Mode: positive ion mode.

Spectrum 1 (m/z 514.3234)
70.065,52 (C4H8N+);72.081,16 (C4H10N+);82.887,1;86.097,23 (C5H12N+);87.100,1;104.981,1;118.086,2;122.063,1;157.076,2;157.097,20 (C7H13N2O2+);169.133,2;185.092,23 (C8H13N2O3+);185.165,24 (C10H21N2O+);187.108,2;203.081,11 (C11H11N2O2+);206.161,2;213.086,2;213.160,14 (C11H21N2O2+);215.139,100 (C10H19N2O3+);216.143,6;230.112,2;284.160,5 (C13H22N3O4+);300.192,3;302.170,41 (C13H24N3O5+);329.917,1;454.247,2
ID: Likely formula C24H43N5O7 ([M+H]+, ion C24H44N5O7+). tR 2.7 min.

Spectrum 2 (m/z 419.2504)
55.055,3;60.045,4 (C2H6NO+);70.066,2;72.081,100 (C4H10N+);86.096,3;90.976,3;116.071,4;143.082,5 (C6H11N2O2+);149.023,3;161.093,3;171.076,21 (C7H11N2O3+);189.087,4 (C7H13N2O4+);225.228,3;231.171,23 (C11H23N2O3+);270.144,20
ID: Likely formula C18H34N4O7 ([M+H]+, ion C18H35N4O7+). Likely class: Carboxylic acids and derivatives. tR 2.2 min.
Candidates for C18H34N4O7 [M+H]+, with the chance of each: CC(C)CC(NC(=O)C(NC(=O)C(NC(=O)C(N)CO)C(C)O)C(C)C)C(=O)O: 0.22 | CCC(C)C(NC(=O)C(NC(=O)C(NC(=O)C(N)CO)C(C)O)C(C)C)C(=O)O (in silico): 0.03 | other: 0.75

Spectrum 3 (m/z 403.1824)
70.065,61 (C4H8N+);71.069,1;102.055,1;128.071,6 (C6H10NO2+);156.066,1;173.092,14 (C7H13N2O3+);185.092,1;201.087,3;203.103,100 (C8H15N2O4+);204.106,3
ID: Likely formula C16H26N4O8 ([M+H]+, ion C16H27N4O8+). Likely class: Polypeptides. tR 0.4 min.

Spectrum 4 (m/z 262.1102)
56.050,5 (C3H6N+);57.070,3;67.054,7 (C5H7+);69.070,5 (C5H9+);70.065,4 (C4H8N+);89.984,3;95.085,4 (C7H11+);104.053,7 (C4H10NS+);107.049,4;109.101,100 (C8H13+);120.081,8 (C8H10N+);123.117,7 (C9H15+);126.022,16 (C2H8NO3S+);136.076,6 (C8H10NO+);201.128,4;206.048,5 (C7H12NO4S+ (loss of C4H8));262.110,7 (precursor)
ID: The ion is C11H20NO4S+. tR 1.5 min.

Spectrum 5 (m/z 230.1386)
52.976,1;55.055,3;67.055,2;68.936,1;69.070,2;70.066,2;72.081,1;76.040,3;76.044,1;81.070,18 (C6H9+);83.085,13 (C6H11+);86.061,2;95.086,2;99.080,100 (C6H11O+);100.084,2;109.101,24 (C8H13+);111.081,4;137.096,2;149.185,2;156.066,7 (C7H10NO3+ (loss of C4H10O));166.123,3;173.118,3;175.097,7 (C8H15O4+ (loss of C3H5N));184.170,41;212.128,14 (C11H18NO3+ (loss of H2O));213.112,3;230.139,17 (precursor)
ID: The ion is C11H20NO4+. tR 2.7 min.

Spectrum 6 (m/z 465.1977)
56.920,3;70.065,3;104.053,4;116.070,20 (C5H10NO2+);136.076,100 (C8H10NO+);159.077,6 (C6H11N2O3+);185.976,4;187.072,5 (C7H11N2O4+);279.133,13 (C14H19N2O4+);305.114,5 (C15H17N2O5+);321.808,4;340.087,3;443.938,4
ID: Likely formula C21H28N4O8 ([M+H]+, ion C21H29N4O8+). tR 1.5 min.

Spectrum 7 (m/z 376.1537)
70.065,18 (C4H8N+);72.081,4;80.050,2;86.097,8 (C5H12N+);102.055,3;116.071,70 (C5H10NO2+);120.080,2;140.071,22 (C7H10NO2+);168.065,9 (C8H10NO3+);185.092,100 (C8H13N2O3+);233.096,26 (C9H17N2O3S+);261.091,4;330.364,2
ID: Likely formula C15H25N3O6S ([M+H]+, ion C15H26N3O6S+). tR 2.1 min.

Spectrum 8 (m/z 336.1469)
55.055,4;67.055,3;69.070,6 (C5H9+);70.065,6 (C4H8N+);74.072,4;79.054,4;81.070,3;83.049,4;83.086,9 (C6H11+);86.097,9 (C5H12N+);91.054,10 (C7H7+);93.070,3;97.065,4 (C6H9O+);105.070,16 (C8H9+);108.012,3;119.086,15 (C9H11+);120.081,3;123.044,5 (C7H7O2+);126.022,100 (C2H8NO3S+);133.101,19 (C10H13+);147.117,28 (C11H15+);157.100,3;164.037,3;175.112,19 (C12H15O+);192.033,18 (C6H10NO4S+);193.122,10 (C12H17O2+);318.137,3;336.149,3 (precursor)
ID: Formula only (level 4): C14H25NO6S, [M+H]+. tR 2.7 min.

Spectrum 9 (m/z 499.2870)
70.065,43 (C4H8N+);72.081,7 (C4H10N+);86.096,58 (C5H12N+);173.092,100 (C7H13N2O3+);183.113,10 (C9H15N2O2+);211.107,11 (C10H15N2O3+);228.134,73 (C10H18N3O3+);254.240,5;327.200,6;419.210,6
ID: Likely formula C22H38N6O7 ([M+H]+, ion C22H39N6O7+). tR 2.4 min.

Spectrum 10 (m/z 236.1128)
60.045,13;80.050,2;84.044,40 (C4H6NO+);85.048,1;96.044,9 (C5H6NO+);97.028,4;98.060,10;108.044,3;109.028,2;116.070,1;126.055,100 (C6H8NO2+);127.039,4;127.058,4;138.055,38 (C7H8NO2+ (loss of C2H10O4));139.058,2;144.065,40 (C6H10NO3+ (loss of C3H8O3));145.069,2;149.012,1;150.055,1;168.066,9 (C8H10NO3+ (loss of CH8O3));177.007,1;186.076,22 (C8H12NO4+ (loss of CH6O2));187.079,1;204.087,16 (C8H14NO5+ (loss of CH4O))
ID: Level 3: C9H17NO6 | [M+H]+ | Methyl 2-acetamido-2-deoxy-beta-D-glucopyranoside or isomer | COC1OC(CO)C(O)C(O)C1NC(C)=O. tR 0.3 min.

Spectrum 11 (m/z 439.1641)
55.018,14 (C3H3O+);60.045,55 (C2H6NO+);70.066,5 (C4H8N+);86.096,4;104.053,4;124.039,4 (C6H6NO2+);130.065,100 (C9H8N+);131.068,3;131.081,7 (C5H11N2O2+);132.044,11 (C8H6NO+);150.058,8 (C5H12NO2S+);157.076,17 (C10H9N2+);158.060,11 (C10H8NO+);159.091,5 (C10H11N2+);175.087,22 (C10H11N2O+);185.071,5;227.082,33 (C13H11N2O2+);245.091,4;246.124,4 (C13H16N3O2+);255.076,31;262.119,31 (C13H16N3O3+);266.818,3;272.102,9 (C14H14N3O3+);273.085,12 (C6H17N4O6S+);290.082,3;290.113,27 (C14H16N3O4+);334.121,14 (C16H20N3O3S+);374.117,3
ID: Likely formula C19H26N4O6S ([M+H]+, ion C19H27N4O6S+). tR 2.5 min.
Candidates for C19H26N4O6S [M+H]+, with the chance of each: CSCCC(NC(=O)C(CC1(O)C=Nc2ccccc21)NC(=O)C(N)CO)C(=O)O (in silico): 0.12 | other: 0.88

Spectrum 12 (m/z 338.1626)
67.054,6 (C5H7+);69.070,4 (C5H9+);71.086,5 (C5H11+);79.054,6 (C6H7+);81.070,11 (C6H9+);86.096,6 (C5H12N+);93.070,20 (C7H9+);95.085,5 (C7H11+);97.065,5 (C6H9O+);99.080,5 (C6H11O+);107.085,12 (C8H11+);108.011,5 (C2H6NO2S+);111.044,6 (C6H7O2+);113.096,4 (C7H13O+);121.101,6 (C9H13+);126.022,100 (C2H8NO3S+);135.117,6 (C10H15+);143.118,5;149.132,48 (C11H17+);151.112,6 (C10H15O+);159.116,4 (C12H15+);166.086,4;167.143,5 (C11H19O+);177.127,18 (C12H17O+);195.138,10 (C12H19O2+);208.063,4;302.141,4;320.153,10 (C14H26NO5S+ (loss of H2O))
ID: Likely formula C14H27NO6S ([M+H]+, ion C14H28NO6S+). tR 3.0 min.

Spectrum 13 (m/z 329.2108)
81.070,26 (C6H9+);83.086,12;91.054,13 (C7H7+);93.070,13 (C7H9+);95.085,14 (C7H11+);105.070,27 (C8H9+);107.085,24 (C8H11+);109.101,23 (C8H13+);119.085,11 (C9H11+);121.101,25 (C9H13+);131.085,23 (C10H11+);133.101,23 (C10H13+);145.101,32 (C11H13+);147.117,28 (C11H15+);151.075,12;157.101,15 (C12H13+);159.117,54 (C12H15+);171.117,11 (C13H15+);173.132,26 (C13H17+);209.133,9 (C16H17+);251.179,13;253.195,12;254.202,11;265.194,28 (C20H25+ (loss of CH2O2 + H2O));293.190,10 (C21H25O+ (loss of 2 H2O));311.200,90 (C21H27O2+ (loss of H2O));312.204,13;329.210,100 (precursor)
ID: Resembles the [M+H-H2O]+ spectrum of Gitoxigenin (CC12CCC(O)CC1CCC1C2CCC2(C)C(C3=CC(=O)OC3)C(O)CC12O, m/z 373.2373); the precursor differs by -C2H4O. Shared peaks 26, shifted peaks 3. That gives C21H29O3+. The formula is firmer than the structure. tR 3.4 min.

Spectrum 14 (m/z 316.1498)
70.065,42 (C4H8N+);72.081,4;74.060,2;84.045,1;84.081,3;86.060,2;86.097,8 (C5H12N+);88.040,2;100.076,3;102.055,5 (C4H8NO2+);113.071,3;114.055,1;116.071,100 (C5H10NO2+);117.074,2;128.070,17 (C6H10NO2+);129.102,1;149.060,6 (C9H9O2+);153.103,1;156.066,6 (C7H10NO3+);171.113,8 (C8H15N2O2+);173.092,41 (C7H13N2O3+);187.108,1;199.108,6 (C9H15N2O3+);201.087,11 (C8H13N2O4+);203.103,1;215.139,21 (C10H19N2O3+);217.119,3;228.135,1
ID: Likely formula C13H21N3O6 ([M+H]+, ion C13H22N3O6+). tR 0.5 min.

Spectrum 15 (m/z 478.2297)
59.088,2;70.065,55 (C4H8N+);84.081,3;86.097,3;120.081,48 (C8H10N+);140.068,3;187.108,100 (C8H15N2O3+);224.151,2;349.343,2
ID: The ion is C22H32N5O7+. tR 2.4 min.

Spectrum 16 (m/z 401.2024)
70.065,72 (C4H8N+);72.081,48 (C4H10N+);116.070,12 (C5H10NO2+);130.965,5;134.961,5;157.912,6;173.092,100 (C7H13N2O3+);201.123,10 (C9H17N2O3+);202.124,6;215.139,50 (C10H19N2O3+);232.928,23;291.012,6;353.202,5
ID: Likely formula C17H28N4O7 ([M+H]+, ion C17H29N4O7+). tR 1.1 min.

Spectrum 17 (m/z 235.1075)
57.070,11 (C4H9+);58.961,7;72.982,4;84.960,5;89.100,4;96.858,4;99.987,6;118.086,9;122.060,10 (C7H8NO+);147.092,10 (C9H11N2+ (loss of C3H4O3));162.037,54;179.106,23 (C11H15O2+ (loss of CN2O));189.101,8 (C11H13N2O+ (loss of CH2O2));191.081,46 (C10H11N2O2+ (loss of C2H4O));217.097,68 (C12H13N2O2+ (loss of H2O));235.108,100 (precursor)
ID: The ion is C12H15N2O3+. tR 2.9 min.

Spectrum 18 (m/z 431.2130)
70.065,65 (C4H8N+);102.121,4;108.062,5;116.070,5 (C5H10NO2+);201.123,21 (C9H17N2O3+);203.102,100 (C8H15N2O4+);287.994,6
ID: Likely formula C18H30N4O8 ([M+H]+, ion C18H31N4O8+). tR 1.1 min.
Candidates for C18H30N4O8 [M+H]+, with the chance of each: CCC(C)C(NC(=O)C(N)CC(=O)O)C(=O)N1CCCC1C(=O)NC(CO)C(=O)O (in silico): 0.11 | CC(C)CC(NC(=O)C(N)CC(=O)O)C(=O)N1CCCC1C(=O)NC(CO)C(=O)O (in silico): 0.06 | other: 0.83

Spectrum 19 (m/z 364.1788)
57.071,8 (C4H9+);70.065,5 (C4H8N+);71.086,17 (C5H11+);79.055,5 (C6H7+);81.070,5 (C6H9+);86.097,4 (C5H12N+);95.086,12 (C7H11+);97.065,9 (C6H9O+);99.080,15 (C6H11O+);113.060,10 (C6H9O2+);119.085,21 (C9H11+);123.081,5 (C8H11O+);125.060,5 (C7H9O2+);126.022,53 (C2H8NO3S+);133.101,4 (C10H13+);149.023,5 (C8H5O3+);155.106,9 (C9H15O2+);161.133,5 (C12H17+);175.148,15 (C13H19+);177.128,12;193.159,68 (C13H21O+);203.143,10 (C14H19O+);220.063,16 (C8H14NO4S+);221.154,100 (C14H21O2+);232.064,11 (C9H14NO4S+);239.164,9 (C14H23O3+);248.096,13 (C10H18NO4S+);346.168,16 (C16H28NO5S+ (loss of H2O))
ID: Likely formula C16H29NO6S ([M+H]+, ion C16H30NO6S+). tR 3.1 min.
Candidates for C16H29NO6S [M+H]+, with the chance of each: CCCCCC(=O)CCC(=O)CCCCC(=O)NCCS(=O)(=O)O (in silico): 0.15 | CCCCCC(=O)CCCC(=O)CCCC(=O)NCCS(=O)(=O)O (in silico): 0.03 | other: 0.82

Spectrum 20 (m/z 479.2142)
70.066,4;102.055,4;116.071,25 (C5H10NO2+);136.076,100 (C8H10NO+);141.066,3;141.882,2;173.092,33 (C7H13N2O3+);201.087,28 (C8H13N2O4+);279.133,10 (C14H19N2O4+);293.678,2;317.123,2;319.129,4;327.189,2;364.150,4;401.026,3
ID: Likely formula C22H30N4O8 ([M+H]+, ion C22H31N4O8+). tR 2.2 min.

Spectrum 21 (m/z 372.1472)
70.065,3;73.028,3;86.096,3;87.044,2;89.060,15 (C4H9O2+);109.065,3;126.022,15 (C2H8NO3S+);133.085,5 (C6H13O3+);151.075,100 (C9H11O2+);152.078,5;201.164,2;222.079,3;222.101,2;229.123,3;234.080,4 (C9H16NO4S+);247.133,18 (C15H19O3+);247.168,3;286.921,2;292.974,2;372.145,3 (precursor)
ID: Likely formula C17H25NO6S ([M+H]+, ion C17H26NO6S+). tR 3.3 min.
Candidates for C17H25NO6S [M+H]+, with the chance of each: Cc1c(O)cc2c(c1C)OC(C)(CCC(=O)NCCS(=O)(=O)O)CC2 (in silico): 0.20 | other: 0.80

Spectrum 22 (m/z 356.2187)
70.065,20 (C4H8N+);72.081,78 (C4H10N+);73.029,4;86.096,8 (C5H12N+);87.044,4;89.060,35;90.976,9;102.068,4;116.071,100 (C5H10NO2+);133.086,15;177.113,4;191.987,4;220.935,5
ID: Likely formula C17H29N3O5 ([M+H]+, ion C17H30N3O5+). tR 3.2 min.

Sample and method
Sample origin: Mus musculus
Acquired on: Q Exactive
Preparation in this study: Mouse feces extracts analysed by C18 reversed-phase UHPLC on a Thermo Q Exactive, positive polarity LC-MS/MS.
Run details: medium: high-fat diet; material: feces
Project: SEED - Fpr1
Tags: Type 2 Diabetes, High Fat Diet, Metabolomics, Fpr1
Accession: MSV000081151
